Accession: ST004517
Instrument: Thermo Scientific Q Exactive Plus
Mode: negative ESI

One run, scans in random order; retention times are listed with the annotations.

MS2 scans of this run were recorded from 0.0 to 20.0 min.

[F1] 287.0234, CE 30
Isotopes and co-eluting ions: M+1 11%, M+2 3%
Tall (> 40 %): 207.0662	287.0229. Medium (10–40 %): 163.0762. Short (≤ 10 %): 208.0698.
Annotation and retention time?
Ion C11H11O7S-, likely [M-H]- of C11H12O7S; structure open. tR 5.88 min.
Fragment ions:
  163.0762 = C10H11O2-
  207.0662 = C11H11O4-
  287.0229 = C11H11O7S- precursor
Chance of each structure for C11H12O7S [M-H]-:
  0.22 O=C1CCC(Cc2ccc(OS(=O)(=O)O)c(O)c2)O1
  0.12 O=C1CCC(Cc2ccc(O)c(OS(=O)(=O)O)c2)O1
  0.66 not listed

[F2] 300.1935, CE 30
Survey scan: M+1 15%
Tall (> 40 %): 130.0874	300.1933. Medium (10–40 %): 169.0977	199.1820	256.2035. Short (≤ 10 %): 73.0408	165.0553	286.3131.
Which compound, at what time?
The ion is C14H26N3O4-. tR 6.85 min.
Fragment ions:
  73.0408 = C2H5N2O-
  130.0874 = C6H12NO2-
  165.0553 = C9H9O3-
  169.0977 = C8H13N2O2-
  199.1820 = C11H23N2O-
  256.2035 = C13H26N3O2-
  300.1933 = C14H26N3O4- precursor

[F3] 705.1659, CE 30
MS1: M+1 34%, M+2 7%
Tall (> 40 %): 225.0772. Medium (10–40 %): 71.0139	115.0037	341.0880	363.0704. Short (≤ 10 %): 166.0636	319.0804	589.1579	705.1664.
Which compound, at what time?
The ion is C30H34NaO18-. This ion alone may not settle the call. tR 7.11 min.
Fragment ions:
  71.0139 = C3H3O2-
  115.0037 = C4H3O4-
  225.0772 = C11H13O5-
  319.0804 = C14H16NaO7-
  341.0880 = C15H17O9-
  363.0704 = C15H16NaO9-
  589.1579 = C28H29O14-
  705.1664 = C30H34NaO18- precursor

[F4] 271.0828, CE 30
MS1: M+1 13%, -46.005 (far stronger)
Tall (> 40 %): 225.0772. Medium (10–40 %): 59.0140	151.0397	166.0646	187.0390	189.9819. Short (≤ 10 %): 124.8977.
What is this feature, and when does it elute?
The ion is C12H15O7-. tR 7.02 min.
Fragment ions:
  59.0140 = C2H3O2-
  151.0397 = C8H7O3-
  166.0646 = C9H10O3-•
  225.0772 = C11H13O5-

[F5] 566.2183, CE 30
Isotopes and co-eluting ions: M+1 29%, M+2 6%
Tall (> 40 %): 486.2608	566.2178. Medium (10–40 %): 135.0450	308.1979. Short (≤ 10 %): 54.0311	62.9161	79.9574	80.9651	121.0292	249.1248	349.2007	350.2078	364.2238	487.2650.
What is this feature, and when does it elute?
Ion C26H36N3O9S-, likely [M-H]- of C26H37N3O9S; structure open. tR 6.74 min.
Fragment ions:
  80.9651 = HO3S-
  121.0292 = C7H5O2-
  135.0450 = C8H7O2-
  249.1248 = C13H17N2O3-
  308.1979 = C16H26N3O3-
  350.2078 = C18H28N3O4-
  364.2238 = C19H30N3O4-
  486.2608 = C26H36N3O6-
  566.2178 = C26H36N3O9S- precursor

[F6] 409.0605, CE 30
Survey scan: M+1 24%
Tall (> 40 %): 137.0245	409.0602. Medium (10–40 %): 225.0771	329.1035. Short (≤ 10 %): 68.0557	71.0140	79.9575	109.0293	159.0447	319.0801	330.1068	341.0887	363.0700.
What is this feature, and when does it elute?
Ion C18H17O9S-, likely [M-H]- of C18H18O9S; structure open. tR 6.99 min.
Fragment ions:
  71.0140 = C3H3O2-
  109.0293 = C6H5O2-
  137.0245 = C7H5O3-
  159.0447 = C10H7O2-
  225.0771 = C11H13O5-
  329.1035 = C18H17O6-
  409.0602 = C18H17O9S- precursor
Chance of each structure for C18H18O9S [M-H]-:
  0.05 O=S(=O)(O)Oc1cc(C2OCC3C(c4ccc(O)c(O)c4)OCC23)ccc1O (in silico)
  0.05 O=S(=O)(O)Oc1ccc(C2OCC3C(c4ccc(O)c(O)c4)OCC23)cc1O (in silico)
  0.90 not listed

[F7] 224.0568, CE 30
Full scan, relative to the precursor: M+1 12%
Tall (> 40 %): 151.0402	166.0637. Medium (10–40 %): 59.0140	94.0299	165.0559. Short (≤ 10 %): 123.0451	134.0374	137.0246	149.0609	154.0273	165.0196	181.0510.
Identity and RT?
Best ion formula, uncertain: C10H10NO5-. tR 7.10 min.
Fragment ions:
  59.0140 = C2H3O2-
  94.0299 = C5H4NO-
  123.0451 = C7H7O2-
  137.0246 = C7H5O3-
  149.0609 = C9H9O2-
  151.0402 = C8H7O3-
  165.0196 = C8H5O4-
  165.0559 = C9H9O3-
  166.0637 = C9H10O3-•
  181.0510 = C9H9O4-
Chance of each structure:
  0.13 3-(4-methoxy-1,3,2-benzodioxazol-6-yl)propanoic acid, COc1cc(CCC(=O)O)cc2c1ONO2 as [M-H]-
  0.06 2-hydroxy-2-(4-hydroxy-3-methoxyphenyl)acetonitrile, COc1cc(C(O)C#N)ccc1O as [M+HCOO]-
  0.81 not listed

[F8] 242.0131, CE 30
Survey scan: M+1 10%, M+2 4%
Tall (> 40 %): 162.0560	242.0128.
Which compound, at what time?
Ion C9H8NO5S-, likely [M-H]- of C9H9NO5S; structure open. Class: Organic sulfuric acids and derivatives. tR 5.98 min.
Fragment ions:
  162.0560 = C9H8NO2-
  242.0128 = C9H8NO5S- precursor

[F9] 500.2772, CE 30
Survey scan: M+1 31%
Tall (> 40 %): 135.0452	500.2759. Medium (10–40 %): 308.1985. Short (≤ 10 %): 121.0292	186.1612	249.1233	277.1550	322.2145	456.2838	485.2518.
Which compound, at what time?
Ion C27H38N3O6-, likely [M-H]- of C27H39N3O6; structure open. Class: Phenols. tR 6.90 min.
Fragment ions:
  121.0292 = C7H5O2-
  135.0452 = C8H7O2-
  186.1612 = C9H20N3O-
  277.1550 = C15H21N2O3-
  308.1985 = C16H26N3O3-
  322.2145 = C17H28N3O3-
  500.2759 = C27H38N3O6- precursor
Chance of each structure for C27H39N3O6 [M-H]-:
  0.07 COc1ccc(CCC(=O)NCCCCNCCCNC(=O)CCc2ccc(OC)c(O)c2)cc1O (in silico)
  0.07 COc1cc(CCC(=O)NCCCCNCCCNC(=O)CCc2ccc(O)c(OC)c2)ccc1O (in silico)
  0.86 not listed

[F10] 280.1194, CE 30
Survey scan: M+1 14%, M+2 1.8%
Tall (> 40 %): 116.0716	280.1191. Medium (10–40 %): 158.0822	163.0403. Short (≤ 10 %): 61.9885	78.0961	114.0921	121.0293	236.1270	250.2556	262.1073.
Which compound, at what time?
The ion is C14H18NO5-. Class: Carboxylic acids and derivatives. tR 6.90 min.
Fragment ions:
  114.0921 = C6H12NO-
  116.0716 = C5H10NO2-
  121.0293 = C7H5O2-
  158.0822 = C7H12NO3-
  163.0403 = C9H7O3-
  280.1191 = C14H18NO5- precursor

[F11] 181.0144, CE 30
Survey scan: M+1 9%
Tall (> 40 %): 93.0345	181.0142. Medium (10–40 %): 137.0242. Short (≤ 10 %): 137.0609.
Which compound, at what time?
Ion C8H5O5-, likely [M-H]- of C8H6O5; structure open. tR 6.10 min.
Fragment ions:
  93.0345 = C6H5O-
  137.0242 = C7H5O3-
  181.0142 = C8H5O5- precursor
Chance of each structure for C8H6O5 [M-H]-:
  0.15 2-hydroxyisophthalic acid, O=C(O)c1cccc(C(=O)O)c1O
  0.15 4-Hydroxyisophthalic acid, O=C(O)c1ccc(O)c(C(=O)O)c1
  0.15 5-Hydroxyisophthalic acid, O=C(O)c1cc(O)cc(C(=O)O)c1
  0.13 3-Hydroxyphthalic acid, O=C(O)c1cccc(O)c1C(=O)O
  0.07 4-hydroxyphthalic acid, O=C(O)c1ccc(O)cc1C(=O)O
  0.35 not listed

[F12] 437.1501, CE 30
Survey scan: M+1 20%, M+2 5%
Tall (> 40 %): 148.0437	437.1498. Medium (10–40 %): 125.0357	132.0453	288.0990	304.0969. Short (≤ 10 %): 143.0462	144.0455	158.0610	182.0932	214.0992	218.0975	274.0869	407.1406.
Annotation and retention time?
The ion is C19H25N4O6S-. Class: Polypeptides. tR 6.09 min.
Fragment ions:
  125.0357 = C5H5N2O2-
  132.0453 = C8H6NO-
  143.0462 = C5H7N2O3-
  144.0455 = C9H6NO-
  148.0437 = C5H10NO2S-
  158.0610 = C10H8NO-
  182.0932 = C8H12N3O2-
  214.0992 = C12H12N3O-
  288.0990 = C14H14N3O4-
  304.0969 = C11H18N3O5S-
  407.1406 = C18H23N4O5S-
  437.1498 = C19H25N4O6S- precursor

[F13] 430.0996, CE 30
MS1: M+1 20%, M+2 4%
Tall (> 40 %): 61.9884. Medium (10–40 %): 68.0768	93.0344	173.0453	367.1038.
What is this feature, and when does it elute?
Level 4: C17H20NO12-. tR 6.60 min.
Fragment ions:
  93.0344 = C6H5O-
  173.0453 = C7H9O5-

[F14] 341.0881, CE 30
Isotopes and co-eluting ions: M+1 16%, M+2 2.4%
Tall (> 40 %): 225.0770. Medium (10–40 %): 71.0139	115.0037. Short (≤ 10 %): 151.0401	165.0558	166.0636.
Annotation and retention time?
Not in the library, but it fragments like Sinapoyl malate (COc1cc(C=CC(=O)OC(CC(=O)O)C(=O)O)cc(OC)c1O) offset by +2.0157 = +H2. That gives C15H18O9 ([M-H]-). Reads as two more hydrogens (a reduced form). The scaffold is a hypothesis. tR 6.96 min.
Fragment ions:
  71.0139 = C3H3O2-
  115.0037 = C4H3O4-
  151.0401 = C8H7O3-
  165.0558 = C9H9O3-
  225.0770 = C11H13O5-

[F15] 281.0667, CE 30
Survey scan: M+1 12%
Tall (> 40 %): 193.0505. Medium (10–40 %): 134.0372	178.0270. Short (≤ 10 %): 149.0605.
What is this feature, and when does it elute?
Ion C13H13O7-, likely [M-H]- of C13H14O7; structure open. Class: Cinnamic acids and derivatives. tR 6.24 min.
Fragment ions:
  134.0372 = C8H6O2-•
  149.0605 = C9H9O2-
  178.0270 = C9H6O4-•
  193.0505 = C10H9O4-

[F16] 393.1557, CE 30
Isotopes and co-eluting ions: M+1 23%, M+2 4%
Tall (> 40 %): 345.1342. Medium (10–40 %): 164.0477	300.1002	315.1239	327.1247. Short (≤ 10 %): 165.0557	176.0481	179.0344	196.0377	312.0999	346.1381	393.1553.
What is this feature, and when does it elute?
Ion C20H25O8-, likely [M-H]- of C20H26O8; structure open. tR 5.98 min.
Fragment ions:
  164.0477 = C9H8O3-•
  165.0557 = C9H9O3-
  179.0344 = C9H7O4-
  300.1002 = C17H16O5-•
  315.1239 = C18H19O5-
  327.1247 = C19H19O5-
  345.1342 = C19H21O6-
  393.1553 = C20H25O8- precursor

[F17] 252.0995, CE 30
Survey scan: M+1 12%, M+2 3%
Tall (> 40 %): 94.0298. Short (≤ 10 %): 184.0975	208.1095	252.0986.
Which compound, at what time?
Ion C11H14N3O4-, likely [M-H]- of C11H15N3O4; structure open. tR 6.80 min.
Fragment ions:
  94.0298 = C5H4NO-
  184.0975 = C9H14NO3-
  208.1095 = C10H14N3O2-
  252.0986 = C11H14N3O4- precursor

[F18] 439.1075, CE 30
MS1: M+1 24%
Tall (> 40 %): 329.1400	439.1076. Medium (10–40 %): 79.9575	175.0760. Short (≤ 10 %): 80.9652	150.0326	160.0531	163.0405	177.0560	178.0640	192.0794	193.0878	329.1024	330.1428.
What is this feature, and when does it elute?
Ion C20H23O9S-; neutral C20H24O9S, RDBE 9; structure open. tR 6.99 min.
Fragment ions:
  80.9652 = HO3S-
  160.0531 = C10H8O2-•
  163.0405 = C9H7O3-
  175.0760 = C11H11O2-
  177.0560 = C10H9O3-
  178.0640 = C10H10O3-•
  193.0878 = C11H13O3-
  329.1024 = C18H17O6-
  329.1400 = C19H21O5-
  439.1076 = C20H23O9S- precursor

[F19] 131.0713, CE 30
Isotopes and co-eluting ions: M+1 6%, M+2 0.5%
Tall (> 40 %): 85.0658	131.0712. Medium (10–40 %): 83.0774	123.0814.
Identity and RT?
The ion is C6H11O3-. tR 6.16 min.
Fragment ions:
  85.0658 = C5H9O-
  131.0712 = C6H11O3- precursor

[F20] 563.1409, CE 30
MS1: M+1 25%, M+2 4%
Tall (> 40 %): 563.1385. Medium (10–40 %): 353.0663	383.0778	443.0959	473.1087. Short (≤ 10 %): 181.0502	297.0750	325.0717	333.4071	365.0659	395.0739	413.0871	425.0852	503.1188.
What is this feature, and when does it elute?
[M-H]-, C26H28O14, O=c1cc(-c2ccc(O)cc2)oc2c(C3OC(CO)C(O)C(O)C3O)c(O)c(C3OCC(O)C(O)C3O)c(O)c12, Isoschaftoside [level 2] The isomer Schaftoside (O=c1cc(-c2ccc(O)cc2)oc2c(C3OCC(O)C(O)C3O)c(O)c(C3OC(CO)C(O)C(O)C3O)c(O)c12) fits about as well. Belongs to Phenylpropanoids and polyketides > Flavonoids. tR 6.12 min.
Fragment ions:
  325.0717 = C18H13O6-
  353.0663 = C19H13O7-
  365.0659 = C20H13O7-
  383.0778 = C20H15O8-
  413.0871 = C21H17O9-
  473.1087 = C23H21O11-
  563.1385 = C26H27O14- precursor

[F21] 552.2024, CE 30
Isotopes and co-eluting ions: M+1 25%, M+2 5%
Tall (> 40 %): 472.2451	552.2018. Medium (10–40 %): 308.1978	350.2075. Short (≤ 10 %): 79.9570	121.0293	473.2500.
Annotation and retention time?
Ion C25H34N3O9S-, likely [M-H]- of C25H35N3O9S; structure open. Class: Organic sulfuric acids and derivatives. tR 5.96 min.
Fragment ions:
  121.0293 = C7H5O2-
  308.1978 = C16H26N3O3-
  472.2451 = C25H34N3O6-
  552.2018 = C25H34N3O9S- precursor

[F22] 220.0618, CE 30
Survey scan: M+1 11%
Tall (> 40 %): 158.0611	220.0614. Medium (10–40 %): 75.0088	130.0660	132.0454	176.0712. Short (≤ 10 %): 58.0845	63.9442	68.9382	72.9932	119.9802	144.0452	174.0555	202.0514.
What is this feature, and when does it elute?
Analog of Indolelactic acid (O=C(O)C(O)Cc1c[nH]c2ccccc12); mass difference +15.9949, +O. Formula C11H11NO4, [M-H]-. The scaffold is a hypothesis. tR 6.00 min.
Fragment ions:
  72.9932 = C2HO3-
  75.0088 = C2H3O3-
  130.0660 = C9H8N-
  132.0454 = C8H6NO-
  144.0452 = C9H6NO-
  158.0611 = C10H8NO-
  174.0555 = C10H8NO2-
  202.0514 = C11H8NO3-
  220.0614 = C11H10NO4- precursor

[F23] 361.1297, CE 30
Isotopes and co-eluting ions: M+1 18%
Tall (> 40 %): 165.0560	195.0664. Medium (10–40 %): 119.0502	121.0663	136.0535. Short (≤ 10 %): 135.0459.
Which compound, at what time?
The ion is C19H21O7-. tR 6.98 min.
Fragment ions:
  119.0502 = C8H7O-
  121.0663 = C8H9O-
  135.0459 = C8H7O2-
  136.0535 = C8H8O2-•
  165.0560 = C9H9O3-
  195.0664 = C10H11O4-

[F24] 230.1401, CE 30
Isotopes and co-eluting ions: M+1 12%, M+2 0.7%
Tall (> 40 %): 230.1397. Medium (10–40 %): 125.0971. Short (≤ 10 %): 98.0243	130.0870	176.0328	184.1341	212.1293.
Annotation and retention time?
The ion is C11H20NO4-. tR 6.40 min.
Fragment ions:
  98.0243 = C4H4NO2-
  125.0971 = C8H13O-
  130.0870 = C6H12NO2-
  184.1341 = C10H18NO2-
  212.1293 = C11H18NO3-
  230.1397 = C11H20NO4- precursor

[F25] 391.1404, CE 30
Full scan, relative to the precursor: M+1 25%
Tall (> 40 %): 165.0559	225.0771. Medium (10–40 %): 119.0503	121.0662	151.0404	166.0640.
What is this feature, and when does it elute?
The ion is C20H23O8-. tR 7.02 min.
Fragment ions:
  119.0503 = C8H7O-
  121.0662 = C8H9O-
  151.0404 = C8H7O3-
  165.0559 = C9H9O3-
  166.0640 = C9H10O3-•
  225.0771 = C11H13O5-

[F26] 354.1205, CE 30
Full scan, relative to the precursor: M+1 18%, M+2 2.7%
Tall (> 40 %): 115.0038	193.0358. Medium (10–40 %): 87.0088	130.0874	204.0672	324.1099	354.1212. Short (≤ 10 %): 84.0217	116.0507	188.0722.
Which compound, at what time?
Ion C16H20NO8-; neutral C16H21NO8, RDBE 7; structure open. tR 7.46 min.
Fragment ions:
  87.0088 = C3H3O3-
  115.0038 = C4H3O4-
  116.0507 = C8H6N-
  130.0874 = C6H12NO2-
  188.0722 = C11H10NO2-
  193.0358 = C6H9O7-
  204.0672 = C11H10NO3-
  324.1099 = C15H18NO7-
  354.1212 = C16H20NO8- precursor

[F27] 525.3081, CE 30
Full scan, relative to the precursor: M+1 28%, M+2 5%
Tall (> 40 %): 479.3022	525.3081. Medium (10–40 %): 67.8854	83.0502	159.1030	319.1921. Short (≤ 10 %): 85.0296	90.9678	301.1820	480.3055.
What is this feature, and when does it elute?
The ion is C28H45O9-. Class: Steroids and steroid derivatives. tR 7.20 min.
Fragment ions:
  83.0502 = C5H7O-
  85.0296 = C4H5O2-
  159.1030 = C8H15O3-
  301.1820 = C19H25O3-
  319.1921 = C19H27O4-
  479.3022 = C27H43O7-
  525.3081 = C28H45O9- precursor

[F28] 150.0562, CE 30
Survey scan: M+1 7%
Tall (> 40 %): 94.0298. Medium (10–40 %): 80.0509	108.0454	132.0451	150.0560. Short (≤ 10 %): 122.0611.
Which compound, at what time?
Ion C8H8NO2-, likely [M-H]- of C8H9NO2; structure open. tR 6.26 min.
Fragment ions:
  80.0509 = C5H6N-
  94.0298 = C5H4NO-
  108.0454 = C6H6NO-
  122.0611 = C7H8NO-
  132.0451 = C8H6NO-
  150.0560 = C8H8NO2- precursor
Chance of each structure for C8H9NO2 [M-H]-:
  0.10 N#CC=C1CCC(O)CC1=O (in silico)
  0.90 not listed

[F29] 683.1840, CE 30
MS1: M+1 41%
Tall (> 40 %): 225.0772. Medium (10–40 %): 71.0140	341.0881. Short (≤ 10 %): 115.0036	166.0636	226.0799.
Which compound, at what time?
The ion is C30H35O18-. tR 7.09 min.
Fragment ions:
  71.0140 = C3H3O2-
  115.0036 = C4H3O4-
  225.0772 = C11H13O5-
  341.0881 = C15H17O9-

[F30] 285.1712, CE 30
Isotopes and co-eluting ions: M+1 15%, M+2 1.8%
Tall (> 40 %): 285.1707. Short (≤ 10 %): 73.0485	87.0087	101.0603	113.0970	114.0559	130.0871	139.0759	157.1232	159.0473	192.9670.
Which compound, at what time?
The ion is C15H25O5-. tR 5.91 min.
Fragment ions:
  87.0087 = C3H3O3-
  101.0603 = C5H9O2-
  113.0970 = C7H13O-
  139.0759 = C8H11O2-
  157.1232 = C9H17O2-
  285.1707 = C15H25O5- precursor

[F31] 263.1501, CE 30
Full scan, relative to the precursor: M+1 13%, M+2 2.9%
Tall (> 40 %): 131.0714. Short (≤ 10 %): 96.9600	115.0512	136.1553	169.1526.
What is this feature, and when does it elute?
The ion is C12H23O6-. tR 6.24 min.
Fragment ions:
  131.0714 = C6H11O3-

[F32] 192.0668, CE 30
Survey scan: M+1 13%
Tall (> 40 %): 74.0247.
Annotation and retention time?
Best ion formula, uncertain: C10H10NO3-. tR 6.22 min.
Fragment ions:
  74.0247 = C2H4NO2-
Chance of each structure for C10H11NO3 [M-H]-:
  0.14 Phenylacetylglycine, O=C(O)CNC(=O)Cc1ccccc1
  0.86 not listed
